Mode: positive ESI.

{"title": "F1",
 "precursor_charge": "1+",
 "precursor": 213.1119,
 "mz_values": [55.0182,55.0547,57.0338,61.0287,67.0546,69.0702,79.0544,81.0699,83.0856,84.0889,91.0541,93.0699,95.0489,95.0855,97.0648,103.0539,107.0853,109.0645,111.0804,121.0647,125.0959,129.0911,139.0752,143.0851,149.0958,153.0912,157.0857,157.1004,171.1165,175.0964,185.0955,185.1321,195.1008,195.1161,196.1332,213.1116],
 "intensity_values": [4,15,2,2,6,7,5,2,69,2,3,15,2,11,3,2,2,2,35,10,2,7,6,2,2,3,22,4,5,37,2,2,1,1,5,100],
 "annotation": ["C3H3O+","C4H7+","","","C5H7+","C5H9+","C6H7+","","C6H11+","","","C7H9+","","C7H11+","C6H9O+","","","","C7H11O+","C8H9O+ loss of C3H8O3","","C7H13O2+ loss of C4H4O2","C8H11O2+ loss of C3H6O2","","","C9H13O2+ loss of C2H4O2","C8H13O3+ loss of C3H4O","","","C8H15O4+ loss of C3H2","","","","","","C11H17O4+ precursor"]}
ID: Ion formula C11H17O4+; adduct and structure open. Retention 4.0 min.

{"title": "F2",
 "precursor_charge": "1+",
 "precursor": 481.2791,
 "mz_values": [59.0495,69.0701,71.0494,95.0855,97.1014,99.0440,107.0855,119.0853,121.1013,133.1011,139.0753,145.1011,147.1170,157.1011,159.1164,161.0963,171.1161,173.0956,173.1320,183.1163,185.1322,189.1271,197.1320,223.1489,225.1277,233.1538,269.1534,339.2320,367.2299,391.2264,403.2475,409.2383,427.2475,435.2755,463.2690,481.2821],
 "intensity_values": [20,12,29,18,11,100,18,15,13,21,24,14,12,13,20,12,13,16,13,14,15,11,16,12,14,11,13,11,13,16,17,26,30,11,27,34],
 "annotation": ["C3H7O+","C5H9+","C4H7O+","C7H11+","C7H13+","C5H7O2+","C8H11+","C9H11+","","C10H13+","C8H11O2+","C11H13+","C11H15+","C12H13+","C12H15+","C11H13O+","C13H15+","C12H13O+","C13H17+","C14H15+","C14H17+","C13H17O+","C15H17+","C17H19+","C16H17O+","C15H21O2+","","C23H31O2+","","C26H31O3+ loss of H10O5","C24H35O5+ loss of C2H6O3","C26H33O4+ loss of H8O4","C26H35O5+ loss of 3 H2O","C25H39O6+ loss of CH2O2","C26H39O7+ loss of H2O","C26H41O8+ precursor"]}
ID: Tentative composition C26H41O8+. Retention 4.0 min.

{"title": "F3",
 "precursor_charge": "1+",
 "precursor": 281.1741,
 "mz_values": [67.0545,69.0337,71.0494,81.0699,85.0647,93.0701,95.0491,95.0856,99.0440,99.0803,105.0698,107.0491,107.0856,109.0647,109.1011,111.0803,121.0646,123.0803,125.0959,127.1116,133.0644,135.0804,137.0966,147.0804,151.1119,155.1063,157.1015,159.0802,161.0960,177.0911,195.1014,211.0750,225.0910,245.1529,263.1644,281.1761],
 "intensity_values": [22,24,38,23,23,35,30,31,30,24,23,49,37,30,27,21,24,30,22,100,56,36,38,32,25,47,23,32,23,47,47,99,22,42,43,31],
 "annotation": ["C5H7+","C4H5O+","C4H7O+","C6H9+","C5H9O+","C7H9+","C6H7O+","C7H11+","C5H7O2+","C6H11O+","C8H9+","C7H7O+","C8H11+","C7H9O+","C8H13+","C7H11O+","C8H9O+","C8H11O+","C8H13O+","C8H15O+","C9H9O+","C9H11O+","C9H13O+","C10H11O+","C10H15O+","C9H15O2+","","","C11H13O+","C11H13O2+","C11H15O3+ loss of C5H10O","","","C16H21O2+ loss of 2 H2O","C16H23O3+ loss of H2O","C16H25O4+ precursor"]}
ID: C16H25O4+; most likely C16H24O4 as [M+H]+. No structure assigned. Retention 4.0 min.

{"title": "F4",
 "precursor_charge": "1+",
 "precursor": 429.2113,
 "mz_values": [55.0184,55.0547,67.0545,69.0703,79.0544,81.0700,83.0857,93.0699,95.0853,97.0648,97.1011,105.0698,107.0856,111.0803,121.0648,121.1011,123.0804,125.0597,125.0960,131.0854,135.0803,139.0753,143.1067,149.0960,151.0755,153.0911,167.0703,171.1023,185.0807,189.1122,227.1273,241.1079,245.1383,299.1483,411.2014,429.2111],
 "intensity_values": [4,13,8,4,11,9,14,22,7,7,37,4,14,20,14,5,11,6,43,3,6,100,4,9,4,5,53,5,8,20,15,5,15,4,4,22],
 "annotation": ["C3H3O+","C4H7+","C5H7+","","C6H7+","C6H9+","C6H11+","C7H9+","C7H11+","C6H9O+","C7H13+","","C8H11+","C7H11O+","C8H9O+","","C8H11O+","C7H9O2+","C8H13O+","","C9H11O+","C8H11O2+","C8H15O2+","C10H13O+","","C9H13O2+","C9H11O3+","C9H15O3+","C9H13O4+","C9H17O4+","C12H19O4+","C12H17O5+","C12H21O5+","","C21H31O8+ loss of H2O","C21H33O9+ precursor"]}
ID: Ion formula C21H33O9+; adduct and structure open. Retention 4.0 min.

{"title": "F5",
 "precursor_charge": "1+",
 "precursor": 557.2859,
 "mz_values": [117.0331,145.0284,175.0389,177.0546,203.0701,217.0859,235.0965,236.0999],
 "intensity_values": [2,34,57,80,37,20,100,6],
 "annotation": ["","C9H5O2+","C10H7O3+","C10H9O3+","C12H11O3+","C13H13O3+","C13H15O4+",""]}
ID: Ion formula C30H41N2O8+; adduct and structure open. Retention 4.0 min.

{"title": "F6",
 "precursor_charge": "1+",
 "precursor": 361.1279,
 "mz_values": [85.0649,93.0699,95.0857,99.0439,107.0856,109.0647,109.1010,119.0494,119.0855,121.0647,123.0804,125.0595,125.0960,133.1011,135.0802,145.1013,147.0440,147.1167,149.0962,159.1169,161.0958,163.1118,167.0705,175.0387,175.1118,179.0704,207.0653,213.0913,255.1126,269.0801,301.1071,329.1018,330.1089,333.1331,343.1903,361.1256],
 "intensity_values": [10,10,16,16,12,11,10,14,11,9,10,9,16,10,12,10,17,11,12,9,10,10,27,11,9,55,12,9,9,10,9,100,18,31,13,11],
 "annotation": ["C5H9O+","C7H9+","C7H11+","C5H7O2+","C8H11+","C7H9O+","C8H13+","C8H7O+","C9H11+","C8H9O+","C8H11O+","C7H9O2+","C8H13O+","C10H13+","C9H11O+","C11H13+","C9H7O2+","C11H15+","C10H13O+","C12H15+","C11H13O+","C11H15O+","C9H11O3+","C10H7O3+","C12H15O+","C10H11O3+","C11H11O4+","C14H13O2+","","C16H13O4+ loss of C3H8O3","C17H17O5+ loss of C2H4O2","C18H17O6+ loss of CH4O","C18H18O6+•","C18H21O6+ loss of CO","","C19H21O7+ precursor"]}
ID: C19H21O7+; most likely C19H20O7 as [M+H]+. No structure assigned. Retention 4.0 min.

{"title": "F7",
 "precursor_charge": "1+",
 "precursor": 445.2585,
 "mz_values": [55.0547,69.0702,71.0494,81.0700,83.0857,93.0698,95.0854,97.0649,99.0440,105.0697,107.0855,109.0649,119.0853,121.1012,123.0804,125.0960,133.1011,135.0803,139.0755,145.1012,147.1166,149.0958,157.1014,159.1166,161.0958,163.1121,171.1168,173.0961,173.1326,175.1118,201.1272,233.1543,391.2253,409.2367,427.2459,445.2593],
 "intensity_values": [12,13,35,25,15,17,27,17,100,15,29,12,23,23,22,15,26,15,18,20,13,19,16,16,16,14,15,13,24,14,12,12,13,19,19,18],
 "annotation": ["C4H7+","C5H9+","C4H7O+","C6H9+","C6H11+","C7H9+","C7H11+","C6H9O+","C5H7O2+","C8H9+","C8H11+","C7H9O+","C9H11+","","C8H11O+","C8H13O+","C10H13+","C9H11O+","C8H11O2+","C11H13+","C11H15+","C10H13O+","C12H13+","C12H15+","C11H13O+","C11H15O+","C13H15+","C12H13O+","C13H17+","C12H15O+","C14H17O+","C15H21O2+","C26H31O3+ loss of 3 H2O","C26H33O4+ loss of 2 H2O","","C26H37O6+ precursor"]}
ID: Tentative composition C26H37O6+. Retention 4.1 min.

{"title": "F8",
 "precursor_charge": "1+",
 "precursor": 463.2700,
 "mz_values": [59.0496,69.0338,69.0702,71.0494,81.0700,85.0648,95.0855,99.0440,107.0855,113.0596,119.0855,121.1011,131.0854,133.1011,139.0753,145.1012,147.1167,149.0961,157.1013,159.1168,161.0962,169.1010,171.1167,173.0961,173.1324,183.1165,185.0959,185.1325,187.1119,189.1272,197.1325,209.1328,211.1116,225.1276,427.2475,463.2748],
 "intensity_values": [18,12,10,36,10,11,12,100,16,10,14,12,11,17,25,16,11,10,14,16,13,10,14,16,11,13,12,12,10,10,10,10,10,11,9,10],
 "annotation": ["C3H7O+","C4H5O+","C5H9+","C4H7O+","C6H9+","C5H9O+","C7H11+","C5H7O2+","C8H11+","C6H9O2+","C9H11+","","C10H11+","C10H13+","C8H11O2+","C11H13+","C11H15+","C10H13O+","C12H13+","C12H15+","C11H13O+","C13H13+","C13H15+","C12H13O+","C13H17+","C14H15+","C13H13O+","C14H17+","C13H15O+","C13H17O+","C15H17+","C16H17+","C15H15O+","C16H17O+","C26H35O5+ loss of 2 H2O",""]}
ID: Ion formula C26H39O7+; adduct and structure open. Retention 4.0 min.

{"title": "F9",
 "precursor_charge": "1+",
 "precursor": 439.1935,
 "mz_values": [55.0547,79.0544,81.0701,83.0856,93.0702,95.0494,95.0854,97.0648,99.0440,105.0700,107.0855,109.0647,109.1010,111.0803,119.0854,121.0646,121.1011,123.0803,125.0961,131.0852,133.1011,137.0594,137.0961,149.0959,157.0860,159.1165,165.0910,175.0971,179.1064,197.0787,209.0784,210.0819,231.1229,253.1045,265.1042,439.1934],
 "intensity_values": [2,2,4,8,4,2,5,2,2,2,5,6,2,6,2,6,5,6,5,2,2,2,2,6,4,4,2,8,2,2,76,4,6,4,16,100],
 "annotation": ["","","C6H9+","C6H11+","C7H9+","","C7H11+","","","","C8H11+","C7H9O+","","C7H11O+","","C8H9O+","","C8H11O+","C8H13O+","","","","","C10H13O+","C8H13O3+","C12H15+","","C8H15O4+","","","C9H14NaO4+","","C11H19O5+","C11H18NaO5+","C12H18NaO5+","C20H32NaO9+ precursor"]}
ID: C20H32NaO9+; most likely C20H32O9 as [M+Na]+. No structure assigned. Retention 4.0 min.

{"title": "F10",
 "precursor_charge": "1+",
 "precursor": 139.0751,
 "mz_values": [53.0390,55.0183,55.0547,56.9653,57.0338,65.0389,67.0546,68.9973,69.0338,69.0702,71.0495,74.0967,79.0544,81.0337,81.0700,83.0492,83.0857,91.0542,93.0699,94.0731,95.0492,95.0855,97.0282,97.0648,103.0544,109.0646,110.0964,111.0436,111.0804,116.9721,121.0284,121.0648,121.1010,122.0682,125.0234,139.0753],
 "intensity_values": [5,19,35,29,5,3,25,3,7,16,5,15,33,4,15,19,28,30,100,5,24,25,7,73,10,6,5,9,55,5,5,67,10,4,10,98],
 "annotation": ["C4H5+ loss of C4H6O2","C3H3O+ loss of C5H8O","C4H7+ loss of C4H4O2","","C3H5O+ loss of C5H6O","","C5H7+ loss of C3H4O2","","C4H5O+ loss of C4H6O","C5H9+ loss of C3H2O2","C4H7O+ loss of C4H4O","","C6H7+ loss of C2H4O2","","C6H9+ loss of C2H2O2","C5H7O+ loss of C3H4O","C6H11+ loss of C2O2","C7H7+ loss of CH4O2","C7H9+ loss of CH2O2","","C6H7O+ loss of C2H4O","C7H11+ loss of CO2","C5H5O2+ loss of C3H6","C6H9O+ loss of C2H2O","C8H7+ loss of 2 H2O","C7H9O+ loss of CH2O","","C6H7O2+ loss of C2H4","C7H11O+ loss of CO","","","C8H9O+ loss of H2O","","","","C8H11O2+ precursor"]}
ID: C8H11O2+; most likely C8H10O2 as [M+H]+. No structure assigned. Retention 4.1 min.

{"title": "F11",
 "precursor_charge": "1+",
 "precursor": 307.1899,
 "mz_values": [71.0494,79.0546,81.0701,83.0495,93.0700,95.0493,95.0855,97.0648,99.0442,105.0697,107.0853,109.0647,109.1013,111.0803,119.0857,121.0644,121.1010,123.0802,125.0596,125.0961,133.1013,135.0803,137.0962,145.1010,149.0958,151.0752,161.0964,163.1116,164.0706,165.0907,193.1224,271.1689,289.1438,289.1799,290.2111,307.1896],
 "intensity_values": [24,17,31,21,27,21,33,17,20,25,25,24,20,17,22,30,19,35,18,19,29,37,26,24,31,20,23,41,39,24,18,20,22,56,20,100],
 "annotation": ["C4H7O+","C6H7+","C6H9+","C5H7O+","C7H9+","C6H7O+","C7H11+","C6H9O+","C5H7O2+","C8H9+","C8H11+","C7H9O+","C8H13+","C7H11O+","C9H11+","C8H9O+","","C8H11O+","C7H9O2+","C8H13O+","C10H13+","C9H11O+","C9H13O+","C11H13+","C10H13O+","C9H11O2+","C11H13O+","C11H15O+","","C10H13O2+","C12H17O2+","C18H23O2+ loss of 2 H2O","","C18H25O3+ loss of H2O","","C18H27O4+ precursor"]}
ID: Ion formula C18H27O4+; adduct and structure open. Retention 4.0 min.

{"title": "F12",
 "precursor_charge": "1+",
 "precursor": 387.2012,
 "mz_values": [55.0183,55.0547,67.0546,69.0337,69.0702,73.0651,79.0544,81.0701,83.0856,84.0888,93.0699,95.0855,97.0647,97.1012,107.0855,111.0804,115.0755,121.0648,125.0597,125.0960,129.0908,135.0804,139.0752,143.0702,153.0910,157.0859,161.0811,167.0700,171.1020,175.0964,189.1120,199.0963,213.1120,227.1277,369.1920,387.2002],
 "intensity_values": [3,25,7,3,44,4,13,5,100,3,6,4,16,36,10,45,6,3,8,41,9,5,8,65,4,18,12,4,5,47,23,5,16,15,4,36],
 "annotation": ["","C4H7+","C5H7+","","C5H9+","","C6H7+","C6H9+","C6H11+","","C7H9+","C7H11+","C6H9O+","C7H13+","C8H11+","C7H11O+","C6H11O2+","","C7H9O2+","C8H13O+","C7H13O2+","C9H11O+","C8H11O2+","C7H11O3+","C9H13O2+","C8H13O3+","C7H13O4+","C9H11O3+","C9H15O3+","C8H15O4+","C9H17O4+","C10H15O4+","C11H17O4+","C12H19O4+","C19H29O7+ loss of H2O","C19H31O8+ precursor"]}
ID: Ion formula C19H31O8+; adduct and structure open. Retention 4.1 min.

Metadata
Organism or sample type: Homo sapiens
Acquired on: Q Exactive
Study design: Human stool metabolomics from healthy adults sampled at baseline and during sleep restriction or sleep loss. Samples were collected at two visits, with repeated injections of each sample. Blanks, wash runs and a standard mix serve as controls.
Material: stool
Method: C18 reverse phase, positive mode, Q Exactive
Time: visit 2
Extract: ethanol-water (9:1)
Treatment: sleep restriction/sleep loss
Study: ONR Primary - Stool
